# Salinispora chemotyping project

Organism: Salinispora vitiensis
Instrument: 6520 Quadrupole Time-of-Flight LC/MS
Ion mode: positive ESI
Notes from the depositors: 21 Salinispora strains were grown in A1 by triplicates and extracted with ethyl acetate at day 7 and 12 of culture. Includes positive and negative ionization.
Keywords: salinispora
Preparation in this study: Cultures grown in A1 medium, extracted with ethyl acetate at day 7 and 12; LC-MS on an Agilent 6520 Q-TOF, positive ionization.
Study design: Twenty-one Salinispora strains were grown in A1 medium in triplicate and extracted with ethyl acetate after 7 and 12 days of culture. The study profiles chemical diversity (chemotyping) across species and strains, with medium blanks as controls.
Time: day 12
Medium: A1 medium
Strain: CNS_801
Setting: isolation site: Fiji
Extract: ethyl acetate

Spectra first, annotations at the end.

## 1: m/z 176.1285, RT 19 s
112.111 [0.07] = C7H14N+ (loss of CH2O2 + H2O);
114.091 [0.12] = C6H12NO+ (loss of C2H6O2);
132.098 [0.05];
140.107 [0.03];
158.069 [0.05];
158.118 [1.00] = C8H16NO2+ (loss of H2O);
159.120 [0.02];
176.128 [0.38] = precursor
## 2: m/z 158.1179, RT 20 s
114.091 [0.35] = C6H12NO+ (loss of C2H4O);
114.143 [0.04];
140.104 [0.15];
140.133 [0.01];
158.118 [1.00] = precursor
## 3: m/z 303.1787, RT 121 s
158.062 [0.03];
165.090 [0.17];
166.092 [0.02];
195.057 [0.05];
195.101 [1.00] = C9H13N3O2+•;
195.170 [0.02];
196.098 [0.05];
271.114 [0.02];
271.150 [0.11] = C10H19N6O3+ (loss of CH4O)
## 4: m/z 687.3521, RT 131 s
132.076 [0.15] = C4H10N3O2+;
293.131 [0.47];
294.135 [0.73] = C16H16N5O+;
294.208 [0.07];
307.113 [0.05];
309.986 [0.60];
310.018 [0.15];
325.240 [0.17];
355.169 [1.00];
355.207 [0.18];
358.203 [0.05];
571.430 [0.22];
678.684 [0.09]
## 5: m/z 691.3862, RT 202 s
163.065 [0.13];
177.084 [0.13];
239.125 [0.09];
315.178 [0.05];
360.195 [0.12] = C24H26NO2+;
597.255 [0.04];
597.322 [0.36] = C39H41N4O2+ (loss of C3H10O3);
598.324 [0.10];
627.334 [0.32] = C40H43N4O3+ (loss of C2H8O2);
628.330 [0.06];
629.349 [0.12] = C40H45N4O3+ (loss of C2H6O2);
656.050 [0.06];
659.359 [1.00] = C41H47N4O4+ (loss of CH4O);
659.933 [0.05];
660.327 [0.07];
660.379 [0.07];
673.373 [0.07] = C42H49N4O4+ (loss of H2O);
691.380 [0.09] = precursor
## 6: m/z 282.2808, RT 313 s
111.116 [0.18] = C8H15+;
123.117 [0.03] = C9H15+;
125.094 [0.02];
125.132 [0.09] = C9H17+;
129.124 [0.03];
135.115 [0.08];
149.131 [0.05] = C11H17+;
151.147 [0.03] = C11H19+;
165.166 [0.06];
170.151 [0.02];
177.142 [0.04];
181.153 [0.03];
183.168 [0.06];
191.179 [0.05];
226.219 [0.03];
247.243 [0.26] = C18H31+ (loss of H2O + NH3);
265.252 [0.11] = C18H33O+ (loss of NH3);
282.280 [1.00] = precursor

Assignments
1 (176.1285): C8H18NO3+; most likely C8H17NO3 as [M+H]+. No structure assigned.
2 (158.1179): C8H16NO2+; most likely C8H15NO2 as [M+H]+. No structure assigned. (p = 0.91)
3 (303.1787): Composition C11H23N6O4+; not identified further. (p = 0.90)
4 (687.3521): C24H48N12NaO10+; most likely C12H24N6O5 as [2M+Na]+. No structure assigned. Another ion of the same compound would help confirm this.
5 (691.3862): Composition C42H51N4O5+; not identified further.
Candidates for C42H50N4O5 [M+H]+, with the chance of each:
0.09 CCc1c(CC)c2cc3nc(cc4[nH]c(cc5nc(cc1[nH]2)C(=O)C5(CC)CC)c(CC)c4CC)C1=CCC(C(=O)OC)=C(C(=O)OC)C13CC
0.09 CCc1c(CC)c2cc3nc(cc4[nH]c(cc5nc(cc1[nH]2)C(=O)C5(CC)CC)c(CC)c4CC)C1(CC)C3=CCC(C(=O)OC)=C1C(=O)OC
0.05 CCC12CC3CC4(CN5CCC67C(=C(C(=O)OC)CC8(CCOC48)C56)Nc4ccccc47)CN4c5ccccc5C5(CCN(CC(O)C1O)C25)C34
0.77 not listed
6 (282.2808): Composition C18H36NO+; not identified further.
